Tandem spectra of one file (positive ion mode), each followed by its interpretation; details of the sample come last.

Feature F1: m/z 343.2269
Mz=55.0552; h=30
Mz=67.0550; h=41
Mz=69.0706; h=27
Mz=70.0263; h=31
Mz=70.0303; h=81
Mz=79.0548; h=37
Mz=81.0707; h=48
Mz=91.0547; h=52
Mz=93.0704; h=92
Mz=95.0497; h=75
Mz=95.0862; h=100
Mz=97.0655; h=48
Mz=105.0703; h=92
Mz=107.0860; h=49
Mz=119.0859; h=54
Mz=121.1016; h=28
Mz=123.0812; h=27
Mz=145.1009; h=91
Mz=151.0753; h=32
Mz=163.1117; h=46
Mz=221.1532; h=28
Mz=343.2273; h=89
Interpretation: Ion formula C22H31O3+; adduct and structure open. Estimated probability 1.00. Energy setting: 27.5.
Annotated peaks: 55.0552 = C4H7+; 67.0550 = C5H7+; 69.0706 = C5H9+; 79.0548 = C6H7+; 81.0707 = C6H9+; 91.0547 = C7H7+; 93.0704 = C7H9+; 95.0497 = C6H7O+; 95.0862 = C7H11+; 97.0655 = C6H9O+; 105.0703 = C8H9+; 107.0860 = C8H11+; 119.0859 = C9H11+; 121.1016 = C9H13+; 123.0812 = C8H11O+; 145.1009 = C11H13+; 151.0753 = C9H11O2+; 163.1117 = C11H15O+; 221.1532 = C14H21O2+; 343.2273 = precursor

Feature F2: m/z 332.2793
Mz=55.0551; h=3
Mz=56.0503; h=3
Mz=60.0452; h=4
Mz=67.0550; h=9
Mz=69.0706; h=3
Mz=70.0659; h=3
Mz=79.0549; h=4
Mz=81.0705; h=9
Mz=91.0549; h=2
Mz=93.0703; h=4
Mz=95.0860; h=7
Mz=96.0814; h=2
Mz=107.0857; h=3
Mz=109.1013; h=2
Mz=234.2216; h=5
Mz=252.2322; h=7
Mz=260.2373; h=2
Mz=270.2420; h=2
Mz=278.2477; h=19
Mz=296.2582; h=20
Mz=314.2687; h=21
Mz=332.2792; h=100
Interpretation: C18H38NO4+; most likely C18H37NO4 as [M+H]+. No structure assigned. Estimated probability 0.83. Energy setting: 27.5.
Annotated peaks: 55.0551 = C4H7+; 56.0503 = C3H6N+; 60.0452 = C2H6NO+; 67.0550 = C5H7+; 69.0706 = C5H9+; 70.0659 = C4H8N+; 79.0549 = C6H7+; 81.0705 = C6H9+; 91.0549 = C7H7+; 93.0703 = C7H9+; 95.0860 = C7H11+; 96.0814 = C6H10N+; 107.0857 = C8H11+; 109.1013 = C8H13+; 234.2216 = C16H28N+ (C2H10O4 lost); 252.2322 = C16H30NO+ (C2H8O3 lost); 260.2373 = C18H30N+ (H8O4 lost); 278.2477 = C18H32NO+ (3 H2O lost); 296.2582 = C18H34NO2+ (2 H2O lost); 314.2687 = C18H36NO3+ (H2O lost); 332.2792 = precursor

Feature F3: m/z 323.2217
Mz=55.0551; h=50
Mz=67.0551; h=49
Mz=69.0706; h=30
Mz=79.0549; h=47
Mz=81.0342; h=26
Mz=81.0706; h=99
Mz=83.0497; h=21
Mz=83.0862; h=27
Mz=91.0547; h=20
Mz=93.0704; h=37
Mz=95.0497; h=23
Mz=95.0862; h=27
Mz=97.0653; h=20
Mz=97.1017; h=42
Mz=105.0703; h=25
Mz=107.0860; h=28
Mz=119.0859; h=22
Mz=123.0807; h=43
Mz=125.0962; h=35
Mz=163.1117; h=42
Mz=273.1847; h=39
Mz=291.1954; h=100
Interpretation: Ion formula C19H31O4+; adduct and structure open. Estimated probability 1.00. Energy setting: 27.5.
Annotated peaks: 55.0551 = C4H7+; 67.0551 = C5H7+; 69.0706 = C5H9+; 79.0549 = C6H7+; 81.0342 = C5H5O+; 81.0706 = C6H9+; 83.0497 = C5H7O+; 83.0862 = C6H11+; 91.0547 = C7H7+; 93.0704 = C7H9+; 95.0497 = C6H7O+; 95.0862 = C7H11+; 97.0653 = C6H9O+; 97.1017 = C7H13+; 105.0703 = C8H9+; 107.0860 = C8H11+; 119.0859 = C9H11+; 123.0807 = C8H11O+; 125.0962 = C8H13O+; 163.1117 = C11H15O+; 273.1847 = C18H25O2+ (CH6O2 lost); 291.1954 = C18H27O3+ (CH4O lost)

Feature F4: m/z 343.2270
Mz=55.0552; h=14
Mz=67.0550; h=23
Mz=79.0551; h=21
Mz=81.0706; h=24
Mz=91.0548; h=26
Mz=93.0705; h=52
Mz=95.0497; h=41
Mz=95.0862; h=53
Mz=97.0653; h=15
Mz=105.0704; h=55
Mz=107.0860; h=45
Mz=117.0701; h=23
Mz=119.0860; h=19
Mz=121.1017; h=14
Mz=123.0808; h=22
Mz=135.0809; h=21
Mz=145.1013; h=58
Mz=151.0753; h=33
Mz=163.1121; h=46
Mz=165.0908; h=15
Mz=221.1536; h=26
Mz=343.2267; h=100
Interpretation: Ion formula C22H31O3+; adduct and structure open. Estimated probability 1.00. Energy setting: 27.5.
Annotated peaks: 55.0552 = C4H7+; 67.0550 = C5H7+; 79.0551 = C6H7+; 81.0706 = C6H9+; 91.0548 = C7H7+; 93.0705 = C7H9+; 95.0497 = C6H7O+; 95.0862 = C7H11+; 97.0653 = C6H9O+; 105.0704 = C8H9+; 107.0860 = C8H11+; 117.0701 = C9H9+; 119.0860 = C9H11+; 121.1017 = C9H13+; 123.0808 = C8H11O+; 135.0809 = C9H11O+; 145.1013 = C11H13+; 151.0753 = C9H11O2+; 163.1121 = C11H15O+; 165.0908 = C10H13O2+; 221.1536 = C14H21O2+; 343.2267 = precursor

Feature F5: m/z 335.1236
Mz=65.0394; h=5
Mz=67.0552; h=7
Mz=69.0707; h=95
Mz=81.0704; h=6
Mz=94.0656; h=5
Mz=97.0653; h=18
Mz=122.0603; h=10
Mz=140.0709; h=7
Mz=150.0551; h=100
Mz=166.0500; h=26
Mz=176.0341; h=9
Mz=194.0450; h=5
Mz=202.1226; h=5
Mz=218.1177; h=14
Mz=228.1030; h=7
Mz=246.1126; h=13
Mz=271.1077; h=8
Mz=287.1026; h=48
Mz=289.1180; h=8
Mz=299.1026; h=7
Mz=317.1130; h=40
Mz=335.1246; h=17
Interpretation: Ion formula C16H19N2O6+; adduct and structure open. Estimated probability 0.95. Energy setting: 27.5.
Annotated peaks: 65.0394 = C5H5+; 67.0552 = C5H7+; 69.0707 = C5H9+; 81.0704 = C6H9+; 94.0656 = C6H8N+; 97.0653 = C6H9O+; 122.0603 = C7H8NO+; 140.0709 = C7H10NO2+; 150.0551 = C8H8NO2+; 166.0500 = C8H8NO3+; 176.0341 = C9H6NO3+; 194.0450 = C9H8NO4+; 202.1226 = C13H16NO+; 218.1177 = C13H16NO2+; 228.1030 = C14H14NO2+; 246.1126 = C14H16NO3+ (C2H3NO3 lost); 271.1077 = C15H15N2O3+ (CH2O2 + H2O lost); 287.1026 = C15H15N2O4+ (CH4O2 lost); 289.1180 = C15H17N2O4+ (CH2O2 lost); 299.1026 = C16H15N2O4+ (2 H2O lost); 317.1130 = C16H17N2O5+ (H2O lost); 335.1246 = precursor

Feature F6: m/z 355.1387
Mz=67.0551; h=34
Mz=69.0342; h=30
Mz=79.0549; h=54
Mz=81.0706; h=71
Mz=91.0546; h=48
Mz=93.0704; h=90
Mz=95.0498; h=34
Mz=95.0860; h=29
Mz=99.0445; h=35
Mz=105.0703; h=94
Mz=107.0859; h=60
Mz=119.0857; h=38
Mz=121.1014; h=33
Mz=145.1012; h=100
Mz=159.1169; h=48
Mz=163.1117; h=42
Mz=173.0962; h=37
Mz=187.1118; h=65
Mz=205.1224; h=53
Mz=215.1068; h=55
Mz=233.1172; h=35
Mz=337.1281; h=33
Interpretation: C17H23O8+; most likely C17H22O8 as [M+H]+. No structure assigned. Estimated probability 0.95. Energy setting: 27.5.
Annotated peaks: 67.0551 = C5H7+; 69.0342 = C4H5O+; 79.0549 = C6H7+; 81.0706 = C6H9+; 91.0546 = C7H7+; 93.0704 = C7H9+; 95.0498 = C6H7O+; 95.0860 = C7H11+; 99.0445 = C5H7O2+; 105.0703 = C8H9+; 107.0859 = C8H11+; 119.0857 = C9H11+; 121.1014 = C9H13+; 145.1012 = C11H13+; 159.1169 = C12H15+; 163.1117 = C11H15O+; 173.0962 = C12H13O+; 187.1118 = C13H15O+; 205.1224 = C13H17O2+; 215.1068 = C14H15O2+; 233.1172 = C14H17O3+; 337.1281 = C17H21O7+ (H2O lost)

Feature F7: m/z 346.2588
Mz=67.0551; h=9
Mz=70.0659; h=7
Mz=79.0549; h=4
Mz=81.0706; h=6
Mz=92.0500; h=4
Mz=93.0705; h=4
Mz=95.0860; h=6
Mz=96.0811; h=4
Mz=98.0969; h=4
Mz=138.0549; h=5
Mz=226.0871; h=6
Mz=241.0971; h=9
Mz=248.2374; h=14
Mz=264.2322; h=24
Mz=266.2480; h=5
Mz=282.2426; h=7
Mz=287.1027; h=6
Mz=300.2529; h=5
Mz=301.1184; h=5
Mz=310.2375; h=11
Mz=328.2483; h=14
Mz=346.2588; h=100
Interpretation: C18H36NO5+; most likely C18H35NO5 as [M+H]+. No structure assigned. Estimated probability 0.92. Energy setting: 27.5.
Chance of each structure for C18H35NO5 [M+H]+: CC1NC(CCC(O)CCCCCCC(O)CC(=O)O)CCC1O (21%); CC1NC(CCCCCCCCCC(O)C(O)C(=O)O)CCC1O (in silico) (4%); O=C(O)CC(O)CCCCCCCCCC1CCC(O)C(CO)N1 (in silico) (3%); something else (72%)
Annotated peaks: 67.0551 = C5H7+; 70.0659 = C4H8N+; 79.0549 = C6H7+; 81.0706 = C6H9+; 92.0500 = C6H6N+; 93.0705 = C7H9+; 95.0860 = C7H11+; 96.0811 = C6H10N+; 98.0969 = C6H12N+; 138.0549 = C7H8NO2+; 248.2374 = C17H30N+ (CH6O5 lost); 264.2322 = C17H30NO+ (CH6O4 lost); 266.2480 = C17H32NO+ (CH4O4 lost); 282.2426 = C17H32NO2+ (CH2O2 + H2O lost); 300.2529 = C17H34NO3+ (CH2O2 lost); 310.2375 = C18H32NO3+ (2 H2O lost); 328.2483 = C18H34NO4+ (H2O lost); 346.2588 = precursor

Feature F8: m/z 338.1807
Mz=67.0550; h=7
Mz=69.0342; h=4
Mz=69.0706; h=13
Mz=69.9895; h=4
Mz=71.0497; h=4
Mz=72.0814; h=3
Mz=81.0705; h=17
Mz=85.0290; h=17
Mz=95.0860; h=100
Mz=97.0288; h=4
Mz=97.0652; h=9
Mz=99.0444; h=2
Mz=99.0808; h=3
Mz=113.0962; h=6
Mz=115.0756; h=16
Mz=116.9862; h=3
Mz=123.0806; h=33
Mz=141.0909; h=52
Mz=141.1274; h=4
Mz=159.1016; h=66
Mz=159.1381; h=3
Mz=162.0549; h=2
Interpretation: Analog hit: 2-Hydroxy-4-(2-hydroxyethyl)phenyl-beta-D-glucopyranoside | OCCc1ccc(OC2OC(CO)C(O)C(O)C2O)c(O)c1 | [M+NH4]+ | delta +4.0313 | +H4. 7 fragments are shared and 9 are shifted. That gives C14H24O8 ([M+NH4]+). The link is tentative. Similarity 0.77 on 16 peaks. Energy setting: 27.5.
Annotated peaks: 67.0550 = C5H7+; 69.0342 = C4H5O+; 69.0706 = C5H9+; 81.0705 = C6H9+; 85.0290 = C4H5O2+; 95.0860 = C7H11+; 97.0288 = C5H5O2+; 113.0962 = C7H13O+; 123.0806 = C8H11O+; 141.0909 = C8H13O2+; 159.1016 = C8H15O3+

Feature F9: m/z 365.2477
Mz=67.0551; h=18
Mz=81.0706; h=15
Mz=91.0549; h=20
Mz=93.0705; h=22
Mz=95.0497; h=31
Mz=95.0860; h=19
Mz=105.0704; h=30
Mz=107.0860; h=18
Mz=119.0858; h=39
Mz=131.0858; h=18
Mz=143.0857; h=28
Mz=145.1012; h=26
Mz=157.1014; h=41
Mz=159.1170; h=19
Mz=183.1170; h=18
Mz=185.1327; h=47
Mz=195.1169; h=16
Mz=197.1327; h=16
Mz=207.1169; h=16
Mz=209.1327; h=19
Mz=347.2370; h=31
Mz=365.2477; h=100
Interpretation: Ion formula C25H33O2+; adduct and structure open. Estimated probability 1.00. Energy setting: 27.5.
Annotated peaks: 67.0551 = C5H7+; 81.0706 = C6H9+; 91.0549 = C7H7+; 93.0705 = C7H9+; 95.0497 = C6H7O+; 95.0860 = C7H11+; 105.0704 = C8H9+; 107.0860 = C8H11+; 119.0858 = C9H11+; 131.0858 = C10H11+; 143.0857 = C11H11+; 145.1012 = C11H13+; 157.1014 = C12H13+; 159.1170 = C12H15+; 183.1170 = C14H15+; 185.1327 = C14H17+; 195.1169 = C15H15+; 197.1327 = C15H17+; 207.1169 = C16H15+; 209.1327 = C16H17+; 347.2370 = C25H31O+ (H2O lost); 365.2477 = precursor

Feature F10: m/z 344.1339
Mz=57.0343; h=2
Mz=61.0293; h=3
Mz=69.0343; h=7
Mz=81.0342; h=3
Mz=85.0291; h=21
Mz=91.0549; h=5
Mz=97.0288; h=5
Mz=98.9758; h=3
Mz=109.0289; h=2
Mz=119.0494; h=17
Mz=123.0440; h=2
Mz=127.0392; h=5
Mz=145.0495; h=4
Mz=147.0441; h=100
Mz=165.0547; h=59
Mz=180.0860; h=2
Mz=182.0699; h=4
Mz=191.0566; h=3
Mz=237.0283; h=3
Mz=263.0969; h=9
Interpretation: C15H22NO8+; most likely C15H18O8 as [M+NH4]+. No structure assigned. Likely class: Organooxygen compounds. Estimated probability 0.98. Energy setting: 27.5.
Annotated peaks: 69.0343 = C4H5O+; 85.0291 = C4H5O2+; 91.0549 = C7H7+; 97.0288 = C5H5O2+; 119.0494 = C8H7O+; 127.0392 = C6H7O3+; 147.0441 = C9H7O2+; 165.0547 = C9H9O3+

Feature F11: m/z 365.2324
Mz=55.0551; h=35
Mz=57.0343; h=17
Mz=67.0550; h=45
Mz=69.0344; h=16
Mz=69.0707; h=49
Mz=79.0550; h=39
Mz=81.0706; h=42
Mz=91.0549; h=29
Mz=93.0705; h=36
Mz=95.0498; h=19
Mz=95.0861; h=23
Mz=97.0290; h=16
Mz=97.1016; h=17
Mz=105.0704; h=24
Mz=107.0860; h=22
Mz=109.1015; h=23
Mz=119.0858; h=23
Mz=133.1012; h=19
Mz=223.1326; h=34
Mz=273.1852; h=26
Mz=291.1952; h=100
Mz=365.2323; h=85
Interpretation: Ion formula C21H33O5+; adduct and structure open. Estimated probability 0.99. Energy setting: 27.5.
Annotated peaks: 55.0551 = C4H7+; 57.0343 = C3H5O+; 67.0550 = C5H7+; 69.0344 = C4H5O+; 69.0707 = C5H9+; 79.0550 = C6H7+; 81.0706 = C6H9+; 91.0549 = C7H7+; 93.0705 = C7H9+; 95.0498 = C6H7O+; 95.0861 = C7H11+; 97.0290 = C5H5O2+; 97.1016 = C7H13+; 105.0704 = C8H9+; 107.0860 = C8H11+; 109.1015 = C8H13+; 119.0858 = C9H11+; 133.1012 = C10H13+; 223.1326 = C13H19O3+; 273.1852 = C18H25O2+ (C3H8O3 lost); 291.1952 = C18H27O3+ (C3H6O2 lost); 365.2323 = precursor

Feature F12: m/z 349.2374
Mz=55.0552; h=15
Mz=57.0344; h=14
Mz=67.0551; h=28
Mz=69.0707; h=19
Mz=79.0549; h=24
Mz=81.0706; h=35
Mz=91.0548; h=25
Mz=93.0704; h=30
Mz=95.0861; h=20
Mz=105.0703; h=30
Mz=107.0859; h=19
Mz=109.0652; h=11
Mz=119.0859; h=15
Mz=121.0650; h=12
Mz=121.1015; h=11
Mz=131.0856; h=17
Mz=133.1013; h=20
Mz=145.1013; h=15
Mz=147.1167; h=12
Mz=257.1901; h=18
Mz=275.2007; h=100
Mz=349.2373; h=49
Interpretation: Ion formula C21H33O4+; adduct and structure open. Estimated probability 1.00. Energy setting: 27.5.
Chance of each structure for C21H34O5 [M+H-H2O]+: CCC=CCC1C(=O)C=CC1CCCCCCCC(=O)OCC(O)CO (38%); something else (62%)
Annotated peaks: 55.0552 = C4H7+; 57.0344 = C3H5O+; 67.0551 = C5H7+; 69.0707 = C5H9+; 79.0549 = C6H7+; 81.0706 = C6H9+; 91.0548 = C7H7+; 93.0704 = C7H9+; 95.0861 = C7H11+; 105.0703 = C8H9+; 107.0859 = C8H11+; 109.0652 = C7H9O+; 119.0859 = C9H11+; 121.0650 = C8H9O+; 121.1015 = C9H13+; 131.0856 = C10H11+; 133.1013 = C10H13+; 145.1013 = C11H13+; 147.1167 = C11H15+; 257.1901 = C18H25O+ (C3H8O3 lost); 275.2007 = C18H27O2+ (C3H6O2 lost); 349.2373 = precursor

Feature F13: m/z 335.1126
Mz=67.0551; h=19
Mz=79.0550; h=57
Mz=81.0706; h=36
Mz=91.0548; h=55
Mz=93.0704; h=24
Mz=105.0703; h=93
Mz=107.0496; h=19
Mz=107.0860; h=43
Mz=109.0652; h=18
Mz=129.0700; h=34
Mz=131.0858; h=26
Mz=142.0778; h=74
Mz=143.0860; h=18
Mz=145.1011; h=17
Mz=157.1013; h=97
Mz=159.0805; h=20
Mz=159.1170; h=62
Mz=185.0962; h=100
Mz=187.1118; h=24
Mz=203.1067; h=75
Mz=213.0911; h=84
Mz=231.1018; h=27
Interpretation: Ion formula C17H19O7+; adduct and structure open. Estimated probability 0.97. Energy setting: 27.5.
Annotated peaks: 67.0551 = C5H7+; 79.0550 = C6H7+; 81.0706 = C6H9+; 91.0548 = C7H7+; 93.0704 = C7H9+; 105.0703 = C8H9+; 107.0496 = C7H7O+; 107.0860 = C8H11+; 109.0652 = C7H9O+; 129.0700 = C10H9+; 131.0858 = C10H11+; 142.0778 = C11H10+•; 143.0860 = C11H11+; 145.1011 = C11H13+; 157.1013 = C12H13+; 159.0805 = C11H11O+; 159.1170 = C12H15+; 185.0962 = C13H13O+; 187.1118 = C13H15O+; 203.1067 = C13H15O2+; 213.0911 = C14H13O2+; 231.1018 = C14H15O3+

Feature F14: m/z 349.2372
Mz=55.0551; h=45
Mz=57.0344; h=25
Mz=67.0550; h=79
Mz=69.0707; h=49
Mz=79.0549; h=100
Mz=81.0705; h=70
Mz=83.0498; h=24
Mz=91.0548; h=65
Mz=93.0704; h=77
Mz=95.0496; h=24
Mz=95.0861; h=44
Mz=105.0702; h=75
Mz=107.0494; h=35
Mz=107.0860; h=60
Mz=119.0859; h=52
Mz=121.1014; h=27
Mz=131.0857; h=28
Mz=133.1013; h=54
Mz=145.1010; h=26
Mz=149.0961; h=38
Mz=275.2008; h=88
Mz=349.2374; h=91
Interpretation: Ion formula C21H33O4+; adduct and structure open. Estimated probability 1.00. Energy setting: 27.5.
Chance of each structure for C21H34O5 [M+H-H2O]+: CCC=CCC1C(=O)C=CC1CCCCCCCC(=O)OCC(O)CO (38%); something else (62%)
Annotated peaks: 55.0551 = C4H7+; 57.0344 = C3H5O+; 67.0550 = C5H7+; 69.0707 = C5H9+; 79.0549 = C6H7+; 81.0705 = C6H9+; 83.0498 = C5H7O+; 91.0548 = C7H7+; 93.0704 = C7H9+; 95.0496 = C6H7O+; 95.0861 = C7H11+; 105.0702 = C8H9+; 107.0494 = C7H7O+; 107.0860 = C8H11+; 119.0859 = C9H11+; 121.1014 = C9H13+; 131.0857 = C10H11+; 133.1013 = C10H13+; 145.1010 = C11H13+; 149.0961 = C10H13O+; 275.2008 = C18H27O2+ (C3H6O2 lost); 349.2374 = precursor

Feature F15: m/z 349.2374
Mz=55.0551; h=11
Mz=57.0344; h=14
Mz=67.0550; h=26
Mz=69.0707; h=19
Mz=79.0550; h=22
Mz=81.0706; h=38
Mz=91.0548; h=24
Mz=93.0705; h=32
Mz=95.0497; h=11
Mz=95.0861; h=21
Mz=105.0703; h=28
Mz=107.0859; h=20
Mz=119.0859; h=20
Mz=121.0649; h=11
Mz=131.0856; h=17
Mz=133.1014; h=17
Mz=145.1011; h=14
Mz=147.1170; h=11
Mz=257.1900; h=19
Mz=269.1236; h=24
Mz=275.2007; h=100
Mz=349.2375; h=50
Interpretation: Ion formula C21H33O4+; adduct and structure open. Estimated probability 1.00. Energy setting: 27.5.
Chance of each structure for C21H34O5 [M+H-H2O]+: CCC=CCC1C(=O)C=CC1CCCCCCCC(=O)OCC(O)CO (38%); something else (62%)
Annotated peaks: 55.0551 = C4H7+; 57.0344 = C3H5O+; 67.0550 = C5H7+; 69.0707 = C5H9+; 79.0550 = C6H7+; 81.0706 = C6H9+; 91.0548 = C7H7+; 93.0705 = C7H9+; 95.0497 = C6H7O+; 95.0861 = C7H11+; 105.0703 = C8H9+; 107.0859 = C8H11+; 119.0859 = C9H11+; 121.0649 = C8H9O+; 131.0856 = C10H11+; 133.1014 = C10H13+; 145.1011 = C11H13+; 147.1170 = C11H15+; 257.1900 = C18H25O+ (C3H8O3 lost); 275.2007 = C18H27O2+ (C3H6O2 lost); 349.2375 = precursor

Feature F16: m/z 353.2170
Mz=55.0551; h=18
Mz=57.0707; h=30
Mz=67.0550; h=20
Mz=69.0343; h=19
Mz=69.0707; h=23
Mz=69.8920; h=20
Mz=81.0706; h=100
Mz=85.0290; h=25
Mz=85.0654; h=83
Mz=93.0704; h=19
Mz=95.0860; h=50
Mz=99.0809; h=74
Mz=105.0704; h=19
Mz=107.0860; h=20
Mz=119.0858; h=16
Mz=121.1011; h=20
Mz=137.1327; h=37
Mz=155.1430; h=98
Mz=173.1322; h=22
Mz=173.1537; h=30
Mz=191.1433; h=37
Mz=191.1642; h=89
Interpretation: C16H33O8+; most likely C16H32O8 as [M+H]+. No structure assigned. Likely class: Fatty Acyls. Estimated probability 0.94. Energy setting: 27.5.
Annotated peaks: 55.0551 = C4H7+; 57.0707 = C4H9+; 67.0550 = C5H7+; 69.0343 = C4H5O+; 69.0707 = C5H9+; 81.0706 = C6H9+; 85.0290 = C4H5O2+; 85.0654 = C5H9O+; 93.0704 = C7H9+; 95.0860 = C7H11+; 99.0809 = C6H11O+; 105.0704 = C8H9+; 107.0860 = C8H11+; 119.0858 = C9H11+; 121.1011 = C9H13+; 137.1327 = C10H17+; 155.1430 = C10H19O+; 173.1322 = C13H17+; 173.1537 = C10H21O2+; 191.1433 = C13H19O+; 191.1642 = C10H23O3+

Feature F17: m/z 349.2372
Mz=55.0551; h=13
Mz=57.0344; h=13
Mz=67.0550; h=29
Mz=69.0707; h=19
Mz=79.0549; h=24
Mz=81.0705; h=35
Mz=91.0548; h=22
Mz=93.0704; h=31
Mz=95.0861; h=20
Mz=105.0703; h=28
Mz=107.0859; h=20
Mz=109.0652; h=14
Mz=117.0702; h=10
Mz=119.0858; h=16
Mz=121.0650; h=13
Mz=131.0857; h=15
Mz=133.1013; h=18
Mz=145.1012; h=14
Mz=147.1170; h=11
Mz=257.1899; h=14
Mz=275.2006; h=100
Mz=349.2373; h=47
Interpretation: Ion formula C21H33O4+; adduct and structure open. Estimated probability 1.00. Energy setting: 27.5.
Chance of each structure for C21H34O5 [M+H-H2O]+: CCC=CCC1C(=O)C=CC1CCCCCCCC(=O)OCC(O)CO (38%); something else (62%)
Annotated peaks: 55.0551 = C4H7+; 57.0344 = C3H5O+; 67.0550 = C5H7+; 69.0707 = C5H9+; 79.0549 = C6H7+; 81.0705 = C6H9+; 91.0548 = C7H7+; 93.0704 = C7H9+; 95.0861 = C7H11+; 105.0703 = C8H9+; 107.0859 = C8H11+; 109.0652 = C7H9O+; 117.0702 = C9H9+; 119.0858 = C9H11+; 121.0650 = C8H9O+; 131.0857 = C10H11+; 133.1013 = C10H13+; 145.1012 = C11H13+; 147.1170 = C11H15+; 257.1899 = C18H25O+ (C3H8O3 lost); 275.2006 = C18H27O2+ (C3H6O2 lost); 349.2373 = precursor

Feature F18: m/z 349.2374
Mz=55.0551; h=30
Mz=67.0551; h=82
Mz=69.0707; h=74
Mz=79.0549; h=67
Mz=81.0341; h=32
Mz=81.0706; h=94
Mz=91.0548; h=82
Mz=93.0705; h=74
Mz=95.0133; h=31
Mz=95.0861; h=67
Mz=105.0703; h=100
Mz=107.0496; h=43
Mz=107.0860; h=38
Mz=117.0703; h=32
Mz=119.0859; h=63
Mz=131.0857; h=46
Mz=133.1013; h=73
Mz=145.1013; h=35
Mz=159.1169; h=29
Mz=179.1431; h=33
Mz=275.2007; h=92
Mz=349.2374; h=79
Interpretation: Ion formula C21H33O4+; adduct and structure open. Estimated probability 1.00. Energy setting: 27.5.
Chance of each structure for C21H34O5 [M+H-H2O]+: CCC=CCC1C(=O)C=CC1CCCCCCCC(=O)OCC(O)CO (38%); something else (62%)
Annotated peaks: 55.0551 = C4H7+; 67.0551 = C5H7+; 69.0707 = C5H9+; 79.0549 = C6H7+; 81.0341 = C5H5O+; 81.0706 = C6H9+; 91.0548 = C7H7+; 93.0705 = C7H9+; 95.0133 = C5H3O2+; 95.0861 = C7H11+; 105.0703 = C8H9+; 107.0496 = C7H7O+; 107.0860 = C8H11+; 117.0703 = C9H9+; 119.0859 = C9H11+; 131.0857 = C10H11+; 133.1013 = C10H13+; 145.1013 = C11H13+; 159.1169 = C12H15+; 179.1431 = C12H19O+; 275.2007 = C18H27O2+ (C3H6O2 lost); 349.2374 = precursor

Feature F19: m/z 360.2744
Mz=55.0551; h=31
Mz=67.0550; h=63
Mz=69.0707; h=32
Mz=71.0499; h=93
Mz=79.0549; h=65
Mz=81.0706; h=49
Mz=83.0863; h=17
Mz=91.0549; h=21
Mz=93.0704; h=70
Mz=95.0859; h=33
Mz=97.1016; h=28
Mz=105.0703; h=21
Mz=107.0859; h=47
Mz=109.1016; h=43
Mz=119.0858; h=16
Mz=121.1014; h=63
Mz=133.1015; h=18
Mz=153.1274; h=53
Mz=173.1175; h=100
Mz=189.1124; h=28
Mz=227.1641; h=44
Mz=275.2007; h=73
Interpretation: C19H38NO5+; most likely C19H34O5 as [M+NH4]+. No structure assigned. Likely class: Fatty Acyls. Estimated probability 0.96. Energy setting: 27.5.
Annotated peaks: 55.0551 = C4H7+; 67.0550 = C5H7+; 69.0707 = C5H9+; 71.0499 = C4H7O+; 79.0549 = C6H7+; 81.0706 = C6H9+; 83.0863 = C6H11+; 91.0549 = C7H7+; 93.0704 = C7H9+; 95.0859 = C7H11+; 97.1016 = C7H13+; 105.0703 = C8H9+; 107.0859 = C8H11+; 109.1016 = C8H13+; 119.0858 = C9H11+; 121.1014 = C9H13+; 133.1015 = C10H13+; 153.1274 = C10H17O+; 173.1175 = C9H17O3+; 189.1124 = C9H17O4+; 227.1641 = C13H23O3+; 275.2007 = C18H27O2+ (CH11NO3 lost)

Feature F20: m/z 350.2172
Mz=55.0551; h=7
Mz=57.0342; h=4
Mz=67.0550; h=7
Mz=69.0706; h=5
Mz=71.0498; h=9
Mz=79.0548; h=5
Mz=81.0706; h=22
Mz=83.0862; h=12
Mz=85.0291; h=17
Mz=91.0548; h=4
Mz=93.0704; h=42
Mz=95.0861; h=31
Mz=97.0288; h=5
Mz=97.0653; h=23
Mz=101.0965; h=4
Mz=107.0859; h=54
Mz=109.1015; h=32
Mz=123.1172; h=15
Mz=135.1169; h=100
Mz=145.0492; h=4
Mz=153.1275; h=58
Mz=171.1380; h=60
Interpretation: C16H32NO7+; most likely C16H28O7 as [M+NH4]+. No structure assigned. Estimated probability 0.98. Energy setting: 27.5.
Annotated peaks: 55.0551 = C4H7+; 67.0550 = C5H7+; 69.0706 = C5H9+; 71.0498 = C4H7O+; 79.0548 = C6H7+; 81.0706 = C6H9+; 83.0862 = C6H11+; 85.0291 = C4H5O2+; 91.0548 = C7H7+; 93.0704 = C7H9+; 95.0861 = C7H11+; 97.0288 = C5H5O2+; 97.0653 = C6H9O+; 107.0859 = C8H11+; 109.1015 = C8H13+; 123.1172 = C9H15+; 135.1169 = C10H15+; 145.0492 = C6H9O4+; 153.1275 = C10H17O+; 171.1380 = C10H19O2+

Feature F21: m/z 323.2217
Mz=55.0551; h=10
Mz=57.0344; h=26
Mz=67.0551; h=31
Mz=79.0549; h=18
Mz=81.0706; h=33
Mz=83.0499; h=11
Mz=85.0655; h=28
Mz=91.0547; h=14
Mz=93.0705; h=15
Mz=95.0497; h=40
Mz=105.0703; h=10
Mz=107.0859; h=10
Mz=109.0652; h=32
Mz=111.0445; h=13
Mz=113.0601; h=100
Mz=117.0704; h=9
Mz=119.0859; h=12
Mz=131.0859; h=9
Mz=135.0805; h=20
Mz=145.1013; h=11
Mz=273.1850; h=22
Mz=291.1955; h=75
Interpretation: Ion formula C19H31O4+; adduct and structure open. Estimated probability 0.99. Energy setting: 27.5.
Annotated peaks: 55.0551 = C4H7+; 57.0344 = C3H5O+; 67.0551 = C5H7+; 79.0549 = C6H7+; 81.0706 = C6H9+; 83.0499 = C5H7O+; 85.0655 = C5H9O+; 91.0547 = C7H7+; 93.0705 = C7H9+; 95.0497 = C6H7O+; 105.0703 = C8H9+; 107.0859 = C8H11+; 109.0652 = C7H9O+; 111.0445 = C6H7O2+; 113.0601 = C6H9O2+; 117.0704 = C9H9+; 119.0859 = C9H11+; 131.0859 = C10H11+; 135.0805 = C9H11O+; 145.1013 = C11H13+; 273.1850 = C18H25O2+ (CH6O2 lost); 291.1955 = C18H27O3+ (CH4O lost)

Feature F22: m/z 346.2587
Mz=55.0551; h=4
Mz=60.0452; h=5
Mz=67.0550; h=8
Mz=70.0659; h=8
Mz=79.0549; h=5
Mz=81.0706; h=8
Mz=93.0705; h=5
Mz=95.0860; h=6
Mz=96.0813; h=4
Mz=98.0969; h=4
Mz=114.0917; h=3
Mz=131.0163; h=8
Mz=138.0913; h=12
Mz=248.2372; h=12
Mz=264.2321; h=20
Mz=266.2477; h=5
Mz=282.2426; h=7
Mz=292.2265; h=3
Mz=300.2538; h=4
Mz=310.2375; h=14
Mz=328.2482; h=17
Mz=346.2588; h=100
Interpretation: C18H36NO5+; most likely C18H35NO5 as [M+H]+. No structure assigned. Estimated probability 0.97. Energy setting: 27.5.
Chance of each structure for C18H35NO5 [M+H]+: CC1NC(CCC(O)CCCCCCC(O)CC(=O)O)CCC1O (28%); something else (72%)
Annotated peaks: 55.0551 = C4H7+; 60.0452 = C2H6NO+; 67.0550 = C5H7+; 70.0659 = C4H8N+; 79.0549 = C6H7+; 81.0706 = C6H9+; 93.0705 = C7H9+; 95.0860 = C7H11+; 96.0813 = C6H10N+; 98.0969 = C6H12N+; 114.0917 = C6H12NO+; 138.0913 = C8H12NO+; 248.2372 = C17H30N+ (CH6O5 lost); 264.2321 = C17H30NO+ (CH6O4 lost); 266.2477 = C17H32NO+ (CH4O4 lost); 282.2426 = C17H32NO2+ (CH2O2 + H2O lost); 300.2538 = C17H34NO3+ (CH2O2 lost); 310.2375 = C18H32NO3+ (2 H2O lost); 328.2482 = C18H34NO4+ (H2O lost); 346.2588 = precursor

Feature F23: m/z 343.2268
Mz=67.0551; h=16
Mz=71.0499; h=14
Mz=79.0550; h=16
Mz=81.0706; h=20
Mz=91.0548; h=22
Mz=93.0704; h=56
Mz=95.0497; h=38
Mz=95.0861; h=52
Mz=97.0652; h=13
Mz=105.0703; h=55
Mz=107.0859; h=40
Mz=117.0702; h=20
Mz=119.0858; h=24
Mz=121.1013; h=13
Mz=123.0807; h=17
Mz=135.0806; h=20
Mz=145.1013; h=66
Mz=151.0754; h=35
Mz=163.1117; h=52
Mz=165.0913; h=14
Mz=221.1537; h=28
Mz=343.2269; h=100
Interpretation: Ion formula C22H31O3+; adduct and structure open. Estimated probability 1.00. Energy setting: 27.5.
Annotated peaks: 67.0551 = C5H7+; 71.0499 = C4H7O+; 79.0550 = C6H7+; 81.0706 = C6H9+; 91.0548 = C7H7+; 93.0704 = C7H9+; 95.0497 = C6H7O+; 95.0861 = C7H11+; 97.0652 = C6H9O+; 105.0703 = C8H9+; 107.0859 = C8H11+; 117.0702 = C9H9+; 119.0858 = C9H11+; 121.1013 = C9H13+; 123.0807 = C8H11O+; 135.0806 = C9H11O+; 145.1013 = C11H13+; 151.0754 = C9H11O2+; 163.1117 = C11H15O+; 165.0913 = C10H13O2+; 221.1537 = C14H21O2+; 343.2269 = precursor

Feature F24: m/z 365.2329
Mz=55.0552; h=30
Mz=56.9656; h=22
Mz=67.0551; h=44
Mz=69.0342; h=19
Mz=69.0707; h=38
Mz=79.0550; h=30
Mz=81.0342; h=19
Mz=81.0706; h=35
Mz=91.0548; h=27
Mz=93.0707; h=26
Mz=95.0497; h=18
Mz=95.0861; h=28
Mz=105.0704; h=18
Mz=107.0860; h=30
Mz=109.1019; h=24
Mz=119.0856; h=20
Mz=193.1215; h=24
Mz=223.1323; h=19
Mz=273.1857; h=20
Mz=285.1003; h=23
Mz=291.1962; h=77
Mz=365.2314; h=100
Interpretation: Ion formula C21H33O5+; adduct and structure open. Estimated probability 0.99. Energy setting: 27.5.
Annotated peaks: 55.0552 = C4H7+; 67.0551 = C5H7+; 69.0342 = C4H5O+; 69.0707 = C5H9+; 79.0550 = C6H7+; 81.0342 = C5H5O+; 81.0706 = C6H9+; 91.0548 = C7H7+; 93.0707 = C7H9+; 95.0497 = C6H7O+; 95.0861 = C7H11+; 105.0704 = C8H9+; 107.0860 = C8H11+; 109.1019 = C8H13+; 119.0856 = C9H11+; 273.1857 = C18H25O2+ (C3H8O3 lost); 291.1962 = C18H27O3+ (C3H6O2 lost); 365.2314 = precursor

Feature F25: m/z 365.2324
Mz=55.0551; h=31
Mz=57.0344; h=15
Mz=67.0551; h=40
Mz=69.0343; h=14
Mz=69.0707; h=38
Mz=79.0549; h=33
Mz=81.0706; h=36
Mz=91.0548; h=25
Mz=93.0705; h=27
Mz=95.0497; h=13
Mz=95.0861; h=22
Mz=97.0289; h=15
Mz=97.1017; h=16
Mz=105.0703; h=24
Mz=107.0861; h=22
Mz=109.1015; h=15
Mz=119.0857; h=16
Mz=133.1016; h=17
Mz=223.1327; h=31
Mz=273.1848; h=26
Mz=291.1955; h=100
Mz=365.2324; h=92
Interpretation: Ion formula C21H33O5+; adduct and structure open. Estimated probability 0.99. Energy setting: 27.5.
Annotated peaks: 55.0551 = C4H7+; 57.0344 = C3H5O+; 67.0551 = C5H7+; 69.0343 = C4H5O+; 69.0707 = C5H9+; 79.0549 = C6H7+; 81.0706 = C6H9+; 91.0548 = C7H7+; 93.0705 = C7H9+; 95.0497 = C6H7O+; 95.0861 = C7H11+; 97.0289 = C5H5O2+; 97.1017 = C7H13+; 105.0703 = C8H9+; 107.0861 = C8H11+; 109.1015 = C8H13+; 119.0857 = C9H11+; 133.1016 = C10H13+; 223.1327 = C13H19O3+; 273.1848 = C18H25O2+ (C3H8O3 lost); 291.1955 = C18H27O3+ (C3H6O2 lost); 365.2324 = precursor

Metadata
Species named by the depositors: Causonis japonica
Mass spectrometer: Q Exactive
Dataset: Reference metabolome of Causonis japonica, several tissues, redundant spectra removed
